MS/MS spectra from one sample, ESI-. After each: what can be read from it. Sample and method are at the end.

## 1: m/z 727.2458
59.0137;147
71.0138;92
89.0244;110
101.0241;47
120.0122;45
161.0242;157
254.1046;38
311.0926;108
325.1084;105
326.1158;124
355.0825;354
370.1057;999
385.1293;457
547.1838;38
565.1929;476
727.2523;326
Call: Likely formula C33H44O18 ([M-H]-, ion C33H43O18-). Energy setting: 27.5.
Assigned peaks: m/z 59.0137 C2H3O2- | m/z 71.0138 C3H3O2- | m/z 89.0244 C3H5O3- | m/z 101.0241 C4H5O3- | m/z 161.0242 C9H5O3- | m/z 311.0926 C18H15O5- | m/z 325.1084 C19H17O5- | m/z 326.1158 C19H18O5-• | m/z 355.0825 C19H15O7- | m/z 370.1057 C20H18O7-• | m/z 385.1293 C21H21O7- | m/z 565.1929 C27H33O13- loss of C6H10O5 | m/z 727.2523 C33H43O18- (precursor)

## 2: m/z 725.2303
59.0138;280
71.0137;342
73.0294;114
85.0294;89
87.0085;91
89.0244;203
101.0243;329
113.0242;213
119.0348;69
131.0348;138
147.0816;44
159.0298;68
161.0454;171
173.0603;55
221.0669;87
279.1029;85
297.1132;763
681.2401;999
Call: Tentative composition C33H41O18-. Energy setting: 27.5.
Assigned peaks: m/z 59.0138 C2H3O2- | m/z 71.0137 C3H3O2- | m/z 73.0294 C3H5O2- | m/z 85.0294 C4H5O2- | m/z 87.0085 C3H3O3- | m/z 89.0244 C3H5O3- | m/z 101.0243 C4H5O3- | m/z 113.0242 C5H5O3- | m/z 119.0348 C4H7O4- | m/z 131.0348 C5H7O4- | m/z 147.0816 C10H11O- | m/z 159.0298 C6H7O5- | m/z 161.0454 C6H9O5- | m/z 173.0603 C11H9O2- | m/z 221.0669 C8H13O7- | m/z 279.1029 C18H15O3- | m/z 297.1132 C18H17O4- | m/z 681.2401 C32H41O16- loss of CO2

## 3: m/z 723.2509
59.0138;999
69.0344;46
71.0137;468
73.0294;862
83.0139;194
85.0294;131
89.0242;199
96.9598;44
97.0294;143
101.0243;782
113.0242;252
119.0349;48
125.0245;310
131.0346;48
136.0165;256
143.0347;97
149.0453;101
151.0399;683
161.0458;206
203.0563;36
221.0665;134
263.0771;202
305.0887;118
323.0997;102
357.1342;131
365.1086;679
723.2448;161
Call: Likely formula C34H44O17 ([M-H]-, ion C34H43O17-). Likely class: Lignan glycosides. Energy setting: 27.5.
Candidates for C34H44O17 [M-H]-, with the chance of each: COc1cc(C2OCC3C(c4ccc(OC5OC(COC6OC(COC(C)=O)C(O)C(O)C6O)C(O)C(O)C5O)c(OC)c4)OCC23)ccc1O (in silico) (19%) | none of these (81%)
Assigned peaks: m/z 59.0138 C2H3O2- | m/z 69.0344 C4H5O- | m/z 71.0137 C3H3O2- | m/z 73.0294 C3H5O2- | m/z 83.0139 C4H3O2- | m/z 85.0294 C4H5O2- | m/z 89.0242 C3H5O3- | m/z 97.0294 C5H5O2- | m/z 101.0243 C4H5O3- | m/z 113.0242 C5H5O3- | m/z 119.0349 C4H7O4- | m/z 125.0245 C6H5O3- | m/z 131.0346 C5H7O4- | m/z 136.0165 C7H4O3-• | m/z 143.0347 C6H7O4- | m/z 149.0453 C5H9O5- | m/z 151.0399 C8H7O3- | m/z 161.0458 C6H9O5- | m/z 221.0665 C8H13O7- | m/z 263.0771 C10H15O8- | m/z 305.0887 C12H17O9- | m/z 323.0997 C12H19O10- | m/z 357.1342 C20H21O6- | m/z 365.1086 C14H21O11- | m/z 723.2448 C34H43O17- (precursor)

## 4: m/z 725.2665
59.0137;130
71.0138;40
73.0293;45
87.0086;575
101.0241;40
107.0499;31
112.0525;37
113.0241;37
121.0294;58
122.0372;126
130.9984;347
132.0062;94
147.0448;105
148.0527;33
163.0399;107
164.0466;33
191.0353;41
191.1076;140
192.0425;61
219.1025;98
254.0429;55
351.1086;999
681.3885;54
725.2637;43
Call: C34H45O17- fits the precursor and fragments; [M-H]- of C34H46O17. Structure not assigned. Energy setting: 27.5.
Assigned peaks: m/z 59.0137 C2H3O2- | m/z 71.0138 C3H3O2- | m/z 73.0293 C3H5O2- | m/z 87.0086 C3H3O3- | m/z 101.0241 C4H5O3- | m/z 121.0294 C7H5O2- | m/z 122.0372 C7H6O2-• | m/z 130.9984 C4H3O5- | m/z 147.0448 C9H7O2- | m/z 163.0399 C9H7O3- | m/z 191.0353 C10H7O4- | m/z 191.1076 C12H15O2- | m/z 219.1025 C13H15O3- | m/z 351.1086 C17H19O8- | m/z 725.2637 C34H45O17- (precursor)

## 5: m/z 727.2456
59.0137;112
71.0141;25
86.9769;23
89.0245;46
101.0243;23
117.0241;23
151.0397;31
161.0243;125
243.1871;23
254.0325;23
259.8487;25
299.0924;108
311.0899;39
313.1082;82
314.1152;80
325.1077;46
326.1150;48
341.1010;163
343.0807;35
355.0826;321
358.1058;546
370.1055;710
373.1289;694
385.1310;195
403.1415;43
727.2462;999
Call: Likely formula C33H44O18 ([M-H]-, ion C33H43O18-). Energy setting: 27.5.
Assigned peaks: m/z 59.0137 C2H3O2- | m/z 89.0245 C3H5O3- | m/z 151.0397 C8H7O3- | m/z 161.0243 C9H5O3- | m/z 299.0924 C17H15O5- | m/z 313.1082 C18H17O5- | m/z 325.1077 C19H17O5- | m/z 355.0826 C19H15O7- | m/z 358.1058 C19H18O7-• | m/z 370.1055 C20H18O7-• | m/z 373.1289 C20H21O7- | m/z 385.1310 C21H21O7- | m/z 403.1415 C21H23O8- | m/z 727.2462 C33H43O18- (precursor)

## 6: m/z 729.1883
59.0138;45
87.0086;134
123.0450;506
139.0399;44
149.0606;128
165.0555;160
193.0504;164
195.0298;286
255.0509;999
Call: Tentative composition C31H37O20-. Energy setting: 27.5.
Assigned peaks: m/z 59.0138 C2H3O2- | m/z 87.0086 C3H3O3- | m/z 123.0450 C7H7O2- | m/z 139.0399 C7H7O3- | m/z 149.0606 C9H9O2- | m/z 165.0555 C9H9O3- | m/z 193.0504 C10H9O4- | m/z 195.0298 C9H7O5- | m/z 255.0509 C11H11O7-

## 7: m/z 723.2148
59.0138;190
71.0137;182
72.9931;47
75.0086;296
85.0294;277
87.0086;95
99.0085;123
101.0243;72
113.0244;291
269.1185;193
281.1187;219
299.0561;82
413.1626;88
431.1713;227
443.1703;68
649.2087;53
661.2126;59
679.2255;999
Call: Likely formula C33H40O18 ([M-H]-, ion C33H39O18-). Energy setting: 27.5.
Assigned peaks: m/z 59.0138 C2H3O2- | m/z 71.0137 C3H3O2- | m/z 72.9931 C2HO3- | m/z 75.0086 C2H3O3- | m/z 85.0294 C4H5O2- | m/z 87.0086 C3H3O3- | m/z 99.0085 C4H3O3- | m/z 101.0243 C4H5O3- | m/z 113.0244 C5H5O3- | m/z 269.1185 C17H17O3- | m/z 281.1187 C18H17O3- | m/z 299.0561 C16H11O6- | m/z 413.1626 C23H25O7- | m/z 431.1713 C23H27O8- | m/z 679.2255 C32H39O16- loss of CO2

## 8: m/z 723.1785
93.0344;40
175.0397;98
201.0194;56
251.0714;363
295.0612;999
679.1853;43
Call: Likely formula C32H36O19 ([M-H]-, ion C32H35O19-). Energy setting: 27.5.
Candidates for C32H36O19 [M-H]-, with the chance of each: CC(=O)OCC1OC(Oc2cc(O)cc3c2C=C(OC2OC(COC(=O)CC(=O)O)C(O)C(O)C2O)C(c2ccc(O)cc2)O3)C(O)C(O)C1O (10%) | none of these (90%)
Assigned peaks: m/z 93.0344 C6H5O- | m/z 175.0397 C10H7O3- | m/z 251.0714 C16H11O3- | m/z 295.0612 C17H11O5-

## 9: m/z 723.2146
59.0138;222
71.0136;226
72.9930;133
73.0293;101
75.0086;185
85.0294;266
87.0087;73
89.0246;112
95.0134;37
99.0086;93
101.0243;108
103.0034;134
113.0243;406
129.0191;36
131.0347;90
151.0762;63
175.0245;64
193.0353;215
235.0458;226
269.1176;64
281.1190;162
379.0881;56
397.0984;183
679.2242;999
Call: Likely formula C33H40O18 ([M-H]-, ion C33H39O18-). Energy setting: 27.5.
Assigned peaks: m/z 59.0138 C2H3O2- | m/z 71.0136 C3H3O2- | m/z 72.9930 C2HO3- | m/z 73.0293 C3H5O2- | m/z 75.0086 C2H3O3- | m/z 85.0294 C4H5O2- | m/z 87.0087 C3H3O3- | m/z 89.0246 C3H5O3- | m/z 99.0086 C4H3O3- | m/z 101.0243 C4H5O3- | m/z 103.0034 C3H3O4- | m/z 113.0243 C5H5O3- | m/z 131.0347 C5H7O4- | m/z 151.0762 C9H11O2- | m/z 175.0245 C6H7O6- | m/z 193.0353 C6H9O7- | m/z 235.0458 C8H11O8- | m/z 281.1190 C18H17O3- | m/z 379.0881 C14H19O12- | m/z 397.0984 C14H21O13- | m/z 679.2242 C32H39O16- loss of CO2

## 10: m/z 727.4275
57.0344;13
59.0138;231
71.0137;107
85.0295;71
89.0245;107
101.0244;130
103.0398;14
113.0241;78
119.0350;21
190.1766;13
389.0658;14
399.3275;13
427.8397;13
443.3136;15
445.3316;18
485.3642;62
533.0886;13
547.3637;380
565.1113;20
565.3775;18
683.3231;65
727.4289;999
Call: Likely formula C38H64O13 ([M-H]-, ion C38H63O13-). Energy setting: 27.5.
Assigned peaks: m/z 59.0138 C2H3O2- | m/z 71.0137 C3H3O2- | m/z 85.0295 C4H5O2- | m/z 89.0245 C3H5O3- | m/z 101.0244 C4H5O3- | m/z 113.0241 C5H5O3- | m/z 119.0350 C4H7O4- | m/z 445.3316 C28H45O4- | m/z 485.3642 C31H49O4- | m/z 547.3637 C32H51O7- loss of C6H12O6 | m/z 565.3775 C32H53O8- loss of C6H10O5 | m/z 727.4289 C38H63O13- (precursor)

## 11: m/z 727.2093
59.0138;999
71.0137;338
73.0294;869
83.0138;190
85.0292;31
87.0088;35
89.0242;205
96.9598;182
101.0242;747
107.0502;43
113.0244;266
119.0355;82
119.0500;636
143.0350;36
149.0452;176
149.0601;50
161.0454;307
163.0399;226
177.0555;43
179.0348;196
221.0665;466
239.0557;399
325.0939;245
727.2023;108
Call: Tentative composition C32H39O19-. Energy setting: 27.5.
Assigned peaks: m/z 59.0138 C2H3O2- | m/z 71.0137 C3H3O2- | m/z 73.0294 C3H5O2- | m/z 83.0138 C4H3O2- | m/z 89.0242 C3H5O3- | m/z 101.0242 C4H5O3- | m/z 107.0502 C7H7O- | m/z 113.0244 C5H5O3- | m/z 119.0355 C4H7O4- | m/z 119.0500 C8H7O- | m/z 149.0452 C5H9O5- | m/z 149.0601 C9H9O2- | m/z 161.0454 C6H9O5- | m/z 163.0399 C9H7O3- | m/z 177.0555 C10H9O3- | m/z 179.0348 C9H7O4- | m/z 221.0665 C8H13O7- | m/z 239.0557 C11H11O6- | m/z 325.0939 C15H17O8- | m/z 727.2023 C32H39O19- (precursor)

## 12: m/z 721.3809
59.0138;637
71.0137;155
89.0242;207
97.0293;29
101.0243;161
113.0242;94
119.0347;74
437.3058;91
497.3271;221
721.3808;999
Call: Likely formula C38H58O13 ([M-H]-, ion C38H57O13-). Energy setting: 27.5.
Candidates for C38H58O13 [M-H]-, with the chance of each: CC(=O)OC1CC2(C)C(CCC3(C)C2CC=C2C4C(O)C(C)(C)CCC4(C(=O)O)CCC23C)C(C)(C(=O)O)C1OC1OC(CO)C(O)C(O)C1O (in silico) (8%) | CC(=O)OC1CC2(C)C(CCC3(C)C2CC=C2C4CC(C)(C)CCC4(C(=O)O)C(O)CC23C)C(C)(C(=O)O)C1OC1OC(CO)C(O)C(O)C1O (in silico) (4%) | CC(=O)OC1CC2(C)C(CCC3(C)C2CC=C2C4C(C(=O)O)(CCC(C)C4(C)O)CCC23C)C(C)(C(=O)O)C1OC1OC(CO)C(O)C(O)C1O (in silico) (3%) | none of these (85%)
Assigned peaks: m/z 59.0138 C2H3O2- | m/z 71.0137 C3H3O2- | m/z 89.0242 C3H5O3- | m/z 97.0293 C5H5O2- | m/z 101.0243 C4H5O3- | m/z 113.0242 C5H5O3- | m/z 119.0347 C4H7O4- | m/z 437.3058 C29H41O3- | m/z 497.3271 C31H45O5- | m/z 721.3808 C38H57O13- (precursor)

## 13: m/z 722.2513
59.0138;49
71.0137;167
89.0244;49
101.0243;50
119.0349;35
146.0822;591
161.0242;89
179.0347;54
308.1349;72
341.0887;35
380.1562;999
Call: Precursor ion composition C30H44NO19-; no structure assigned. Energy setting: 27.5.
Assigned peaks: m/z 59.0138 C2H3O2- | m/z 71.0137 C3H3O2- | m/z 89.0244 C3H5O3- | m/z 101.0243 C4H5O3- | m/z 146.0822 C6H12NO3- | m/z 161.0242 C9H5O3- | m/z 179.0347 C9H7O4- | m/z 308.1349 C12H22NO8- | m/z 380.1562 C15H26NO10-

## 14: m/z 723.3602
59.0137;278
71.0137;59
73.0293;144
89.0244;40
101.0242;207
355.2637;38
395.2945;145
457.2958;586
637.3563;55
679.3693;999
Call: Likely formula C37H56O14 ([M-H]-, ion C37H55O14-). Energy setting: 27.5.
Assigned peaks: m/z 59.0137 C2H3O2- | m/z 71.0137 C3H3O2- | m/z 73.0293 C3H5O2- | m/z 89.0244 C3H5O3- | m/z 101.0242 C4H5O3- | m/z 457.2958 C28H41O5- | m/z 679.3693 C36H55O12- loss of CO2

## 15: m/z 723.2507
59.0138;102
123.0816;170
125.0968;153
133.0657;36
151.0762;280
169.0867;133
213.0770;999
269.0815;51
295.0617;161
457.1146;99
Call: Tentative composition C34H43O17-. Energy setting: 27.5.
Candidates for C33H42O15 [M+HCOO]-, with the chance of each: CC1C(O)CC2C(C(=O)OC3CC4C(C(=O)OCc5ccc(OC6OC(CO)C(O)C(O)C6O)cc5)=COC(O)C4C3C)=COC(O)C21 (25%) | none of these (75%)
Assigned peaks: m/z 59.0138 C2H3O2- | m/z 123.0816 C8H11O- | m/z 125.0968 C8H13O- | m/z 151.0762 C9H11O2- | m/z 169.0867 C9H13O3- | m/z 213.0770 C10H13O5- | m/z 269.0815 C16H13O4- | m/z 295.0617 C17H11O5- | m/z 457.1146 C23H21O10-

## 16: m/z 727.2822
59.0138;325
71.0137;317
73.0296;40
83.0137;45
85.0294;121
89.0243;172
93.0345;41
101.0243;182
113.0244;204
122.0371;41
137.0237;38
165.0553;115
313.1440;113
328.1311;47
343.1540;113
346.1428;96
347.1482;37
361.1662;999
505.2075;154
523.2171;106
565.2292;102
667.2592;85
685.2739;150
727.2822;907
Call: Likely formula C34H48O17 ([M-H]-, ion C34H47O17-). Likely class: Lignan glycosides. Energy setting: 27.5.
Assigned peaks: m/z 59.0138 C2H3O2- | m/z 71.0137 C3H3O2- | m/z 73.0296 C3H5O2- | m/z 83.0137 C4H3O2- | m/z 85.0294 C4H5O2- | m/z 89.0243 C3H5O3- | m/z 93.0345 C6H5O- | m/z 101.0243 C4H5O3- | m/z 113.0244 C5H5O3- | m/z 165.0553 C9H9O3- | m/z 313.1440 C19H21O4- | m/z 361.1662 C20H25O6- | m/z 505.2075 C26H33O10- | m/z 565.2292 C28H37O12- loss of C6H10O5 | m/z 685.2739 C32H45O16- loss of C2H2O | m/z 727.2822 C34H47O17- (precursor)

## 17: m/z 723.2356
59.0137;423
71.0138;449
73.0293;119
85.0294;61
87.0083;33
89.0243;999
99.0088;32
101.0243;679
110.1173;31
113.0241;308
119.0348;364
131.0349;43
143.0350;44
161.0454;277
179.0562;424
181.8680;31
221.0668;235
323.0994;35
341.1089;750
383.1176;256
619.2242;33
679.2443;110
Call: Tentative composition C30H43O20-. Energy setting: 27.5.
Assigned peaks: m/z 59.0137 C2H3O2- | m/z 71.0138 C3H3O2- | m/z 73.0293 C3H5O2- | m/z 85.0294 C4H5O2- | m/z 89.0243 C3H5O3- | m/z 101.0243 C4H5O3- | m/z 113.0241 C5H5O3- | m/z 119.0348 C4H7O4- | m/z 131.0349 C5H7O4- | m/z 143.0350 C6H7O4- | m/z 161.0454 C6H9O5- | m/z 179.0562 C6H11O6- | m/z 221.0668 C8H13O7- | m/z 341.1089 C12H21O11- | m/z 679.2443 C29H43O18- loss of CO2

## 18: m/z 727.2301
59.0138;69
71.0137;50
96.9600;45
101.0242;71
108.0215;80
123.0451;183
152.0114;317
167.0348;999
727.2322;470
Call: Level 4: C29H43O21-. Energy setting: 27.5.
Assigned peaks: m/z 59.0138 C2H3O2- | m/z 71.0137 C3H3O2- | m/z 101.0242 C4H5O3- | m/z 123.0451 C7H7O2- | m/z 152.0114 C7H4O4-• | m/z 167.0348 C8H7O4- | m/z 727.2322 C29H43O21- (precursor)

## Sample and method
Source given for the study: Selaginella moellendorffii
Instrument: Q Exactive
Dataset: Reference metabolome of Selaginella moellendorffii, several tissues, redundant spectra removed
